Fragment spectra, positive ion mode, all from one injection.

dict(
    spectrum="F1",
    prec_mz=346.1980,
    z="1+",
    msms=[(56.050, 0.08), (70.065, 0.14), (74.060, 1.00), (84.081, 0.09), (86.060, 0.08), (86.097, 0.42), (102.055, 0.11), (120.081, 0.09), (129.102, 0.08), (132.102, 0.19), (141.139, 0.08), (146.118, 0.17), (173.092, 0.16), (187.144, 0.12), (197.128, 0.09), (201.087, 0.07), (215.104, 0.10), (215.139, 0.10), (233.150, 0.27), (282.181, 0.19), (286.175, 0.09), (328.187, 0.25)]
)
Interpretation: Ion C15H28N3O6+, likely [M+H]+ of C15H27N3O6; structure open. Likely class: Carboxylic acids and derivatives. (p = 0.95). Retention 2.5 min.
Assigned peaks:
328.187 = C15H26N3O5+ (loss of H2O)
282.181 = C14H24N3O3+ (loss of CH2O2 + H2O)
233.150 = C10H21N2O4+ (loss of C5H7NO2)
215.139 = C10H19N2O3+ (loss of C5H9NO3)
215.104 = C9H15N2O4+ (loss of C6H13NO2)
201.087 = C8H13N2O4+ (loss of C7H15NO2)
197.128 = C10H17N2O2+ (loss of C5H11NO4)
187.144 = C9H19N2O2+ (loss of C6H9NO4)
173.092 = C7H13N2O3+ (loss of C8H15NO3)
146.118 = C7H16NO2+
141.139 = C8H17N2+
132.102 = C6H14NO2+
129.102 = C6H13N2O+
120.081 = C8H10N+
102.055 = C4H8NO2+
86.097 = C5H12N+
86.060 = C4H8NO+
84.081 = C5H10N+
74.060 = C3H8NO+
70.065 = C4H8N+
56.050 = C3H6N+

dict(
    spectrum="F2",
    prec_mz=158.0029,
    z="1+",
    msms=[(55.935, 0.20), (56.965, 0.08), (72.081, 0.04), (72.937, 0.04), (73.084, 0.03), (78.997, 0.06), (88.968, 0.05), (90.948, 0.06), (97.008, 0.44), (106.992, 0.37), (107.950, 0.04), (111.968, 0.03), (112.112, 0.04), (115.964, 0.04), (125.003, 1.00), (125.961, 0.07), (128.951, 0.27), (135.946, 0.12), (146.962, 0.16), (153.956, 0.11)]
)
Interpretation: No annotation. Retention 3.3 min.

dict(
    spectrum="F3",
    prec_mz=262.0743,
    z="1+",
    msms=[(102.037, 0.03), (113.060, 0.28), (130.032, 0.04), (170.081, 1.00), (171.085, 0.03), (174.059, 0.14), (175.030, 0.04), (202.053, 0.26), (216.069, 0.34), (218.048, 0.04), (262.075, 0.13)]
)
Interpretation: Ion C10H16NO5S+, likely [M+H]+ of C10H15NO5S; structure open. Another ion of the same compound would help confirm this. (p = 0.84). Retention 3.1 min.
Assigned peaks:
262.075 = C10H16NO5S+ (precursor)
218.048 = C8H12NO4S+ (loss of C2H4O)
216.069 = C9H14NO3S+ (loss of CH2O2)
202.053 = C8H12NO3S+ (loss of C2H4O2)
174.059 = C7H12NO2S+ (loss of C3H4O3)
170.081 = C8H12NO3+ (loss of C2H4O2S)
113.060 = C6H9O2+ (loss of C4H7NO3S)

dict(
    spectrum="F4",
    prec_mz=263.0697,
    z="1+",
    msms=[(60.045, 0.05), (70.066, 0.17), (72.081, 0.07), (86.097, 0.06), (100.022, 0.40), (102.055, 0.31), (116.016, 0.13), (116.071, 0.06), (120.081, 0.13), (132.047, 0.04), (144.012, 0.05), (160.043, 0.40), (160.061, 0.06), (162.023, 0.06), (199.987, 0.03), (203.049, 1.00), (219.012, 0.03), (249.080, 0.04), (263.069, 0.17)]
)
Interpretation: Ion C9H15N2O5S+, likely [M+H]+ of C9H14N2O5S; structure open. Likely class: Carboxylic acids and derivatives. (p = 0.93). Retention 2.1 min.
Assigned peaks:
263.069 = C9H15N2O5S+ (precursor)
203.049 = C7H11N2O3S+ (loss of C2H4O2)
162.023 = C5H8NO3S+ (loss of C4H7NO2)
160.061 = C6H10NO4+ (loss of C3H5NOS)
160.043 = C6H10NO2S+ (loss of C3H5NO3)
144.012 = C5H6NO2S+ (loss of C4H9NO3)
120.081 = C8H10N+ (loss of CH5NO5S)
116.071 = C5H10NO2+ (loss of C4H5NO3S)
116.016 = C4H6NOS+ (loss of C5H9NO4)
102.055 = C4H8NO2+ (loss of C5H7NO3S)
100.022 = C4H6NS+ (loss of C5H9NO5)
86.097 = C5H12N+ (loss of C4H3NO5S)
72.081 = C4H10N+ (loss of C5H5NO5S)
70.066 = C4H8N+ (loss of C5H7NO5S)
60.045 = C2H6NO+

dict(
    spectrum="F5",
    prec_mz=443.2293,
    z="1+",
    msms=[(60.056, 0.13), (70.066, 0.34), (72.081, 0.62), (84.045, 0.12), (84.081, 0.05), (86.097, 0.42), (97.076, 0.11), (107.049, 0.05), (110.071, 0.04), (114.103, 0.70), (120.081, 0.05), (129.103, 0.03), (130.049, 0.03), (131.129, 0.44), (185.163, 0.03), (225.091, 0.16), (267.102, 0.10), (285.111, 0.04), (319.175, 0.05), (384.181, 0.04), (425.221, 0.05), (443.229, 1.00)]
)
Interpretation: Ion C23H31N4O5+, likely [M+H]+ of C23H30N4O5; structure open. (p = 0.96). Retention 3.1 min.
Assigned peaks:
443.229 = C23H31N4O5+ (precursor)
384.181 = C22H26NO5+ (loss of CH5N3)
267.102 = C17H15O3+ (loss of C6H16N4O2)
225.091 = C15H13O2+
131.129 = C5H15N4+
129.103 = C6H13N2O+
120.081 = C8H10N+
114.103 = C5H12N3+
110.071 = C5H8N3+
107.049 = C7H7O+
97.076 = C5H9N2+
86.097 = C5H12N+
84.081 = C5H10N+
84.045 = C4H6NO+
72.081 = C4H10N+
70.066 = C4H8N+

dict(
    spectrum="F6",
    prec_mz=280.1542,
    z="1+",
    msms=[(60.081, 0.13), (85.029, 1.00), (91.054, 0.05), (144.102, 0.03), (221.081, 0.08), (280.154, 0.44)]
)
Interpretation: [M]+ of Phenylacetyl-carnitine (C15H22NO4); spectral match. C[N+](C)(C)CC(CC(=O)O)OC(=O)Cc1ccccc1. Retention 2.2 min.
Assigned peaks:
280.154 = C15H22NO4+ (precursor)
221.081 = C12H13O4+ (piece *CC(CC(=O)O)OC(=O)Cc1ccccc1)
144.102 = C7H14NO2+ (loss of C8H8O2)
91.054 = C7H7+ benzyl/tropylium
85.029 = C4H5O2+ acylcarnitine marker
60.081 = C3H10N+ protonated trimethylamine

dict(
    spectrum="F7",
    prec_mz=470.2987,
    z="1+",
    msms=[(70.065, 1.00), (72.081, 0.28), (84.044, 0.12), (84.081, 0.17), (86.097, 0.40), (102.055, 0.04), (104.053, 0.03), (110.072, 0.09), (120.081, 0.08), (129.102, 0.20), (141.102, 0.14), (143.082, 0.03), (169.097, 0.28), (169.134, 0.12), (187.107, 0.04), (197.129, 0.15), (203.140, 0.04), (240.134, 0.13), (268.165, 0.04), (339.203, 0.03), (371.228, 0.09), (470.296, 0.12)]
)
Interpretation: Ion C22H40N5O6+, likely [M+H]+ of C22H39N5O6; structure open. Likely class: Polypeptides. (p = 0.98). Retention 2.6 min.
Assigned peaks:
470.296 = C22H40N5O6+ (precursor)
371.228 = C17H31N4O5+ (loss of C5H9NO)
240.134 = C11H18N3O3+
203.140 = C9H19N2O3+
197.129 = C10H17N2O2+
187.107 = C8H15N2O3+
169.134 = C9H17N2O+
169.097 = C8H13N2O2+
141.102 = C7H13N2O+
129.102 = C6H13N2O+
120.081 = C8H10N+
110.072 = C5H8N3+
102.055 = C4H8NO2+
86.097 = C5H12N+
84.081 = C5H10N+
84.044 = C4H6NO+
72.081 = C4H10N+
70.065 = C4H8N+

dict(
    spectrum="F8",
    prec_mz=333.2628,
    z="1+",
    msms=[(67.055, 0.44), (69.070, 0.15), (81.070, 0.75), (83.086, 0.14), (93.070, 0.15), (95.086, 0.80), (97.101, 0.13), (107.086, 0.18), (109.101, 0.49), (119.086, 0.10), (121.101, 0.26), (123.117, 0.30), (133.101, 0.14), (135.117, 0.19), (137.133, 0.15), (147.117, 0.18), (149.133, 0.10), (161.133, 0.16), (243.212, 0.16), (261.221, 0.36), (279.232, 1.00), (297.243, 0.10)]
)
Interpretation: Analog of 13,14-dihydro Prostaglandin F1-alpha (CCCCCC(O)CCC1C(O)CC(O)C1CCCCCCC(=O)O); mass difference -26.0157, -C2H2. Formula C18H36O5, [M+H]+. Suggests C2H2 fewer. The scaffold is a hypothesis. Retention 4.3 min.
Assigned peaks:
297.243 = C18H33O3+ (loss of 2 H2O)
279.232 = C18H31O2+ (loss of 3 H2O)
261.221 = C18H29O+ (loss of H8O4)
243.212 = C18H27+ (loss of H10O5)
161.133 = C12H17+ (loss of C6H20O5)
149.133 = C11H17+ (loss of C7H20O5)
147.117 = C11H15+ (loss of C7H22O5)
137.133 = C10H17+ (loss of C8H20O5)
135.117 = C10H15+ (loss of C8H22O5)
133.101 = C10H13+
123.117 = C9H15+
121.101 = C9H13+
119.086 = C9H11+
109.101 = C8H13+
107.086 = C8H11+
97.101 = C7H13+
95.086 = C7H11+
93.070 = C7H9+
83.086 = C6H11+
81.070 = C6H9+
69.070 = C5H9+
67.055 = C5H7+

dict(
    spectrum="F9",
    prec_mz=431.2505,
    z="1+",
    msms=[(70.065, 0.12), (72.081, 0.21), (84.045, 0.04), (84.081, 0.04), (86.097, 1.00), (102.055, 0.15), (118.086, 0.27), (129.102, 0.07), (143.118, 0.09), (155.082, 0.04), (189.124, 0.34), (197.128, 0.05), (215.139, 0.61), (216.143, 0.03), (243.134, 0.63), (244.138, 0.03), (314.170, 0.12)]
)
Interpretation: Ion C19H35N4O7+, likely [M+H]+ of C19H34N4O7; structure open. (p = 0.97). Retention 2.1 min.
Structure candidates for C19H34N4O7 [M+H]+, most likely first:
CC(C)CC(N)C(=O)NC(CCC(=O)O)C(=O)NC(C)C(=O)NC(C(=O)O)C(C)C (in silico), p=11%
not listed, p=89%
Assigned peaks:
314.170 = C14H24N3O5+ (loss of C5H11NO2)
243.134 = C11H19N2O4+ (loss of C8H16N2O3)
215.139 = C10H19N2O3+
197.128 = C10H17N2O2+
189.124 = C8H17N2O3+
143.118 = C7H15N2O+
129.102 = C6H13N2O+
118.086 = C5H12NO2+
102.055 = C4H8NO2+
86.097 = C5H12N+
84.045 = C4H6NO+
72.081 = C4H10N+
70.065 = C4H8N+

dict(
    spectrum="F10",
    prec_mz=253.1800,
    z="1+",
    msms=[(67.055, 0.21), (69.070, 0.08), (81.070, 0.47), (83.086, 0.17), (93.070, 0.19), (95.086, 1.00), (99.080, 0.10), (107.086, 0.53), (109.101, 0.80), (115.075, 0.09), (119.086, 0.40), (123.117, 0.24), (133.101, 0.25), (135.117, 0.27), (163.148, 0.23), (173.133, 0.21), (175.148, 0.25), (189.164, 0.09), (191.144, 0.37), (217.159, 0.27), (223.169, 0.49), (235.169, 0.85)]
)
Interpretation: Ion C15H25O3+, likely [M+H]+ of C15H24O3; structure open. (p = 0.87). Retention 2.6 min.
Assigned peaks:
235.169 = C15H23O2+ (loss of H2O)
223.169 = C14H23O2+ (loss of CH2O)
217.159 = C15H21O+ (loss of 2 H2O)
191.144 = C13H19O+ (loss of C2H6O2)
189.164 = C14H21+ (loss of CH2O2 + H2O)
175.148 = C13H19+ (loss of C2H6O3)
173.133 = C13H17+ (loss of C2H8O3)
163.148 = C12H19+ (loss of C3H6O3)
135.117 = C10H15+ (loss of C5H10O3)
133.101 = C10H13+ (loss of C5H12O3)
123.117 = C9H15+ (loss of C6H10O3)
119.086 = C9H11+ (loss of C6H14O3)
115.075 = C6H11O2+ (loss of C9H14O)
109.101 = C8H13+ (loss of C7H12O3)
107.086 = C8H11+ (loss of C7H14O3)
99.080 = C6H11O+ (loss of C9H14O2)
95.086 = C7H11+ (loss of C8H14O3)
93.070 = C7H9+ (loss of C8H16O3)
83.086 = C6H11+ (loss of C9H14O3)
81.070 = C6H9+ (loss of C9H16O3)
69.070 = C5H9+ (loss of C10H16O3)
67.055 = C5H7+ (loss of C10H18O3)

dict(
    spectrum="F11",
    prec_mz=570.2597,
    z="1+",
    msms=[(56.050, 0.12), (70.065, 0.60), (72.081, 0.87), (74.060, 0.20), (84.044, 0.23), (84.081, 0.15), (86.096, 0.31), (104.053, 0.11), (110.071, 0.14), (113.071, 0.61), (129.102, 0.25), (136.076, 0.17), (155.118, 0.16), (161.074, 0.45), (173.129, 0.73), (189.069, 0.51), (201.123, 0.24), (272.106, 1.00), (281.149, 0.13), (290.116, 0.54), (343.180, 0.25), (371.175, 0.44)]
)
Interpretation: Ion C25H40N5O8S+, likely [M+H]+ of C25H39N5O8S; structure open. Likely class: Carboxylic acids and derivatives. (p = 0.98). Retention 2.6 min.
Structure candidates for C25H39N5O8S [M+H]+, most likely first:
CSCCC(NC(=O)CN)C(=O)NC(C(=O)NC(C(=O)NC(Cc1ccc(O)cc1)C(=O)O)C(C)C)C(C)O (in silico), p=19%
not listed, p=81%
Assigned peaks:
281.149 = C14H21N2O4+
272.106 = C11H18N3O3S+
201.123 = C9H17N2O3+
173.129 = C8H17N2O2+
161.074 = C6H13N2OS+
155.118 = C8H15N2O+
136.076 = C8H10NO+
129.102 = C6H13N2O+
113.071 = C5H9N2O+
110.071 = C5H8N3+
104.053 = C4H10NS+
86.096 = C5H12N+
84.081 = C5H10N+
84.044 = C4H6NO+
74.060 = C3H8NO+
72.081 = C4H10N+
70.065 = C4H8N+
56.050 = C3H6N+

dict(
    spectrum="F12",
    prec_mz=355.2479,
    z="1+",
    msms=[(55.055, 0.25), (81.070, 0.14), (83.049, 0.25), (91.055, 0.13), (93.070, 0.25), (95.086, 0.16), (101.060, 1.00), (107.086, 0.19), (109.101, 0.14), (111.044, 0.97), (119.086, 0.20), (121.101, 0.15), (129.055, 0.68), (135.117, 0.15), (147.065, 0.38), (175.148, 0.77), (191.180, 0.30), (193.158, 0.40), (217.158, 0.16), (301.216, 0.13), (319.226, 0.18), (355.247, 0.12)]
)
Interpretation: Ion formula C20H35O5+; adduct and structure open. (p = 0.99). Retention 4.0 min.
Structure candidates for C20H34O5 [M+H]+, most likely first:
CCCCCCC=CC1C(O)CC(O)C1CC(=O)CCCCC(=O)O, p=10%
CCCCCC(O)C=CC1CCC(O)C1CC(=O)CCCCC(=O)O (in silico), p=9%
6-beta-Prostaglandin I1, CCCCCC(O)C=CC1C(O)CC2OC(CCCCC(=O)O)CC21, p=8%
not listed, p=73%
Assigned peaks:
355.247 = C20H35O5+ (precursor)
319.226 = C20H31O3+ (loss of 2 H2O)
301.216 = C20H29O2+ (loss of 3 H2O)
193.158 = C13H21O+ (loss of C7H14O4)
191.180 = C14H23+ (loss of C6H12O5)
175.148 = C13H19+ (loss of C7H16O5)
147.065 = C6H11O4+
135.117 = C10H15+
129.055 = C6H9O3+
121.101 = C9H13+
119.086 = C9H11+
111.044 = C6H7O2+
109.101 = C8H13+
107.086 = C8H11+
101.060 = C5H9O2+
95.086 = C7H11+
93.070 = C7H9+
91.055 = C7H7+
83.049 = C5H7O+
81.070 = C6H9+
55.055 = C4H7+

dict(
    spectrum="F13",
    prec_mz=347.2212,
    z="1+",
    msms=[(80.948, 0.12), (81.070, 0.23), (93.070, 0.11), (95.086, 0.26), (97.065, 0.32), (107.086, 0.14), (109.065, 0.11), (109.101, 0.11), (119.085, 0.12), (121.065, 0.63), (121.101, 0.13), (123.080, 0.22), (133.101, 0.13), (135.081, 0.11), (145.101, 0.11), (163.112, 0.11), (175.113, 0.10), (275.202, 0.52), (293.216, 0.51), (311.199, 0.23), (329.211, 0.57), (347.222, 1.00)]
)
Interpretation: [M+H]+ of C21H30O4. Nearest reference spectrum Corticosterone, CC12CCC(=O)C=C1CCC1C2C(O)CC2(C)C(C(=O)CO)CCC12; the fit is partial, so an isomer is as likely. (Lipids and lipid-like molecules > Steroids and steroid derivatives). Retention 4.3 min.
Assigned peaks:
347.222 = C21H31O4+ (precursor)
329.211 = C21H29O3+ (loss of H2O)
175.113 = C12H15O+ (loss of C9H16O3)
163.112 = C11H15O+ (loss of C10H16O3)
145.101 = C11H13+
135.081 = C9H11O+
133.101 = C10H13+
123.080 = C8H11O+
121.101 = C9H13+
121.065 = C8H9O+
119.085 = C9H11+
109.065 = C7H9O+
107.086 = C8H11+
97.065 = C6H9O+
95.086 = C7H11+
93.070 = C7H9+
81.070 = C6H9+

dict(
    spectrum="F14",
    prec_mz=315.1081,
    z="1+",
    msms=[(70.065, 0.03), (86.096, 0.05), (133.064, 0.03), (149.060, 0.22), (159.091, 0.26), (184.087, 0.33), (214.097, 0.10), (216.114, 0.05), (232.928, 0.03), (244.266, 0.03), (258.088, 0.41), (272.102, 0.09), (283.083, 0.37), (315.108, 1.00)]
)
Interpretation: Ion C15H15N4O4+, likely [M+H]+ of C15H14N4O4; structure open. Likely class: Pteridines and derivatives. (p = 0.95). Retention 3.1 min.
Assigned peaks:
315.108 = C15H15N4O4+ (precursor)
283.083 = C14H11N4O3+ (loss of CH4O)
272.102 = C14H14N3O3+ (loss of HNCO)
258.088 = C13H12N3O3+ (loss of C2H3NO)
216.114 = C12H14N3O+ (loss of C3HNO3)
214.097 = C12H12N3O+ (loss of C3H3NO3)
184.087 = C11H10N3+ (loss of C4H5NO4)
159.091 = C10H11N2+ (loss of C5H4N2O4)
149.060 = C9H9O2+ (loss of C6H6N4O2)
70.065 = C4H8N+

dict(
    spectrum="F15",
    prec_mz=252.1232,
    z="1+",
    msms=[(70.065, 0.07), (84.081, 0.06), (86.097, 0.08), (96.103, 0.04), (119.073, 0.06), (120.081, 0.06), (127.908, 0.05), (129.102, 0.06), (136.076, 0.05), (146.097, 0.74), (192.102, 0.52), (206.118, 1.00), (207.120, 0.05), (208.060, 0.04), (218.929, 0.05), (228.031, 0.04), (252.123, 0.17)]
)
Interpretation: Ion C13H18NO4+, likely [M+H]+ of C13H17NO4; structure open. Likely class: Carboxylic acids and derivatives. (p = 0.97). Retention 1.2 min.
Structure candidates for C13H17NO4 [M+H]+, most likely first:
COC(=O)C(C)NC(Cc1ccccc1)C(=O)O (in silico), p=10%
1-methyl hydrogen 3-phenyl-2(s),2'(s)-iminodipropionate, COC(=O)C(Cc1ccccc1)NC(C)C(=O)O, p=8%
CC(CC(=O)O)NC(Cc1ccccc1)C(=O)O (in silico), p=4%
not listed, p=78%
Assigned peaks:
252.123 = C13H18NO4+ (precursor)
208.060 = C10H10NO4+ (loss of C3H8)
206.118 = C12H16NO2+ (loss of CH2O2)
192.102 = C11H14NO2+ (loss of C2H4O2)
146.097 = C10H12N+ (loss of C3H6O4)
136.076 = C8H10NO+ (loss of C5H8O3)
120.081 = C8H10N+ (loss of C5H8O4)
86.097 = C5H12N+ (loss of C8H6O4)
84.081 = C5H10N+ (loss of C8H8O4)
70.065 = C4H8N+ (loss of C9H10O4)

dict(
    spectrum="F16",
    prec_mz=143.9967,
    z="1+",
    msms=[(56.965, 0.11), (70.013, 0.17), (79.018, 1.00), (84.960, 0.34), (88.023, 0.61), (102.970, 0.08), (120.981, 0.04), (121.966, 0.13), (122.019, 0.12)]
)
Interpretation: No annotation. Retention 4.3 min.

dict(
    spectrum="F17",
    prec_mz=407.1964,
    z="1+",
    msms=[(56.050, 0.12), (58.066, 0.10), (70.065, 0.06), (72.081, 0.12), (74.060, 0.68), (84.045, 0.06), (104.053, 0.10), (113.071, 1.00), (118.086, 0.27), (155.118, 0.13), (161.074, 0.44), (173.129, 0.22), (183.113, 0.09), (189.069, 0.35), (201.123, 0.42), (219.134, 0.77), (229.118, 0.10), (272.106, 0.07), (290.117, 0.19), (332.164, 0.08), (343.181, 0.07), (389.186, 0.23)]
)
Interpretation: Ion C16H31N4O6S+, likely [M+H]+ of C16H30N4O6S; structure open. (p = 0.99). Retention 2.0 min.
Structure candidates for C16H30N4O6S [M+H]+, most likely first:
CSCCC(NC(=O)CN)C(=O)NC(C(=O)NC(C(=O)O)C(C)C)C(C)O (in silico), p=20%
not listed, p=80%
Assigned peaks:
389.186 = C16H29N4O5S+ (loss of H2O)
343.181 = C15H27N4O3S+ (loss of CH2O2 + H2O)
332.164 = C14H26N3O4S+ (loss of C2H5NO2)
290.117 = C11H20N3O4S+ (loss of C5H11NO2)
272.106 = C11H18N3O3S+ (loss of C5H13NO3)
229.118 = C10H17N2O4+ (loss of C6H14N2O2S)
219.134 = C9H19N2O4+ (loss of C7H12N2O2S)
201.123 = C9H17N2O3+
183.113 = C9H15N2O2+
173.129 = C8H17N2O2+
161.074 = C6H13N2OS+
155.118 = C8H15N2O+
118.086 = C5H12NO2+
113.071 = C5H9N2O+
104.053 = C4H10NS+
84.045 = C4H6NO+
74.060 = C3H8NO+
72.081 = C4H10N+
70.065 = C4H8N+
58.066 = C3H8N+
56.050 = C3H6N+

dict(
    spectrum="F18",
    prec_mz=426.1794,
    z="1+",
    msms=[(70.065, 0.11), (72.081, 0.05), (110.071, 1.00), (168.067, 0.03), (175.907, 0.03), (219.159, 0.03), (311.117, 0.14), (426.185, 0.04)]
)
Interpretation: Ion C18H28N5O5S+, likely [M+H]+ of C18H27N5O5S; structure open. Likely class: Carboxylic acids and derivatives. (p = 0.95). Retention 1.5 min.
Structure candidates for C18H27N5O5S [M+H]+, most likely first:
CSCCC(NC(C)=O)C(=O)NC(Cc1cnc[nH]1)C(=O)N1CCCC1C(=O)O (in silico), p=22%
not listed, p=78%
Assigned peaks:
426.185 = C18H28N5O5S+ (precursor)
311.117 = C13H19N4O3S+ (loss of C5H9NO2)
110.071 = C5H8N3+
72.081 = C4H10N+
70.065 = C4H8N+

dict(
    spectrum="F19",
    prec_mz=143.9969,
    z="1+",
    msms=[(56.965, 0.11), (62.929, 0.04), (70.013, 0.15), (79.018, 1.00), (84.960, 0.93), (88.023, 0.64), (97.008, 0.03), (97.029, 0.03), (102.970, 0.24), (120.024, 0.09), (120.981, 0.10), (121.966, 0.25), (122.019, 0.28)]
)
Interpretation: No annotation. Retention 3.2 min.

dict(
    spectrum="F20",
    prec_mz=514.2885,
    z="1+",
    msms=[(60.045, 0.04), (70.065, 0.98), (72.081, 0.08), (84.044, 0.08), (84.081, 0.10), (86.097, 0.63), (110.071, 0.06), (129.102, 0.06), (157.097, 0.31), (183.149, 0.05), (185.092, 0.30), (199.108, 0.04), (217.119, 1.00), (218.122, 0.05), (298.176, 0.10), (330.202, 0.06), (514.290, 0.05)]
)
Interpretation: Ion C23H40N5O8+, likely [M+H]+ of C23H39N5O8; structure open. Likely class: Polypeptides. (p = 0.97). Retention 2.3 min.
Assigned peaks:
514.290 = C23H40N5O8+ (precursor)
330.202 = C15H28N3O5+ (loss of C8H12N2O3)
298.176 = C14H24N3O4+
217.119 = C9H17N2O4+
185.092 = C8H13N2O3+
183.149 = C10H19N2O+
157.097 = C7H13N2O2+
129.102 = C6H13N2O+
110.071 = C5H8N3+
86.097 = C5H12N+
84.081 = C5H10N+
84.044 = C4H6NO+
72.081 = C4H10N+
70.065 = C4H8N+
60.045 = C2H6NO+

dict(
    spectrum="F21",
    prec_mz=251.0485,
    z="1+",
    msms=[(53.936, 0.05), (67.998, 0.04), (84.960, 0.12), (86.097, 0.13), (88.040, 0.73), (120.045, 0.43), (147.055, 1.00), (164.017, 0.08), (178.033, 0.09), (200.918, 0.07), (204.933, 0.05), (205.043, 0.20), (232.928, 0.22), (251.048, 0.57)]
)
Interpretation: Ion C11H11N2O3S+, likely [M+H]+ of C11H10N2O3S; structure open. (p = 0.95). Retention 1.4 min.
Structure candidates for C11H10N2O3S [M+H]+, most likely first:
O=C(O)C1CSC2(N1)C(=O)Nc1ccccc12, p=26%
O=C(O)C1CSC2Nc3ccccc3C(=O)N21 (in silico), p=9%
not listed, p=65%
Assigned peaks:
251.048 = C11H11N2O3S+ (precursor)
205.043 = C10H9N2OS+ (loss of CH2O2)
178.033 = C9H8NOS+ (loss of C2H3NO2)
164.017 = C8H6NOS+ (loss of C3H5NO2)
147.055 = C8H7N2O+ (loss of C3H4O2S)
120.045 = C7H6NO+ (loss of C4H5NO2S)
88.040 = C3H6NO2+ (loss of C8H5NOS)

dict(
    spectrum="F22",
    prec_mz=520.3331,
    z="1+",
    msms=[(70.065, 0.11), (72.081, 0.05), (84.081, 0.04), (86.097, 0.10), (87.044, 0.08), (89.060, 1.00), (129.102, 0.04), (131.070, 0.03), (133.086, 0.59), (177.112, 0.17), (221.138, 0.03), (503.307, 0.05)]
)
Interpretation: Ion formula C22H50NO12+; adduct and structure open. Likely class: Organooxygen compounds. (p = 0.98). Retention 2.9 min.
Assigned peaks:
503.307 = C22H47O12+ (loss of NH3)
177.112 = C8H17O4+
133.086 = C6H13O3+
89.060 = C4H9O2+
87.044 = C4H7O2+

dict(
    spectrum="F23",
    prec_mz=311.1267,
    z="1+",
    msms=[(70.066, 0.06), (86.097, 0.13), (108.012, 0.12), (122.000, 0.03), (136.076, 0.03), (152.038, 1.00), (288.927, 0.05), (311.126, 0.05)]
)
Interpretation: Ion C11H23N2O6S+, likely [M+H]+ of C11H22N2O6S; structure open. Likely class: Carboxylic acids and derivatives. (p = 0.97). Retention 1.7 min.
Assigned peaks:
311.126 = C11H23N2O6S+ (precursor)
152.038 = C4H10NO3S+ (loss of C7H13NO3)
108.012 = C2H6NO2S+
86.097 = C5H12N+
70.066 = C4H8N+

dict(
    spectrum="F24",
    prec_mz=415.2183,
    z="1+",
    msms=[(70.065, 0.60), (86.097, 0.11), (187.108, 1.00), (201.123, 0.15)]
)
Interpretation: Ion C18H31N4O7+, likely [M+H]+ of C18H30N4O7; structure open. (p = 0.96). Retention 1.3 min.
Assigned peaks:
201.123 = C9H17N2O3+
187.108 = C8H15N2O3+
86.097 = C5H12N+
70.065 = C4H8N+

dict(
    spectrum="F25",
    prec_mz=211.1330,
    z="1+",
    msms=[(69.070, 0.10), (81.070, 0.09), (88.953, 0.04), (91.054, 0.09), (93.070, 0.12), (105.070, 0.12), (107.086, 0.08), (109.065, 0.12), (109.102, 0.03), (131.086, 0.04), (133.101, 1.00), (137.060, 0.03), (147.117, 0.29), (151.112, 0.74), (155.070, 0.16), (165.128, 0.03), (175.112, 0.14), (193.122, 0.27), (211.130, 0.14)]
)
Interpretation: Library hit: Jasmonic acid; C12H18O3; [M+H]+; CCC=CCC1C(=O)CCC1CC(=O)O. (Fatty Acyls). Retention 2.7 min.
Assigned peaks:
193.122 = C12H17O2+ (loss of H2O)
175.112 = C12H15O+ (loss of 2 H2O)
165.128 = C11H17O+ (loss of CH2O2)
155.070 = C8H11O3+ (piece *CC1C(=O)CCC1CC(=O)O)
151.112 = C10H15O+ (piece *C1CCC(=O)C1CC=CCC)
147.117 = C11H15+ (loss of CH2O2 + H2O)
137.060 = C8H9O2+ (loss of C4H10O)
133.101 = C10H13+ (loss of C2H6O3)
131.086 = C10H11+ (loss of C2H8O3)
109.065 = C7H9O+ (loss of C5H10O2)
107.086 = C8H11+ (loss of C4H8O3)
105.070 = C8H9+ (loss of C4H10O3)
93.070 = C7H9+ (loss of C5H10O3)
91.054 = C7H7+ (loss of C5H12O3)
81.070 = C6H9+ (loss of C6H10O3)
69.070 = C5H9+ (piece *CC=CCC)
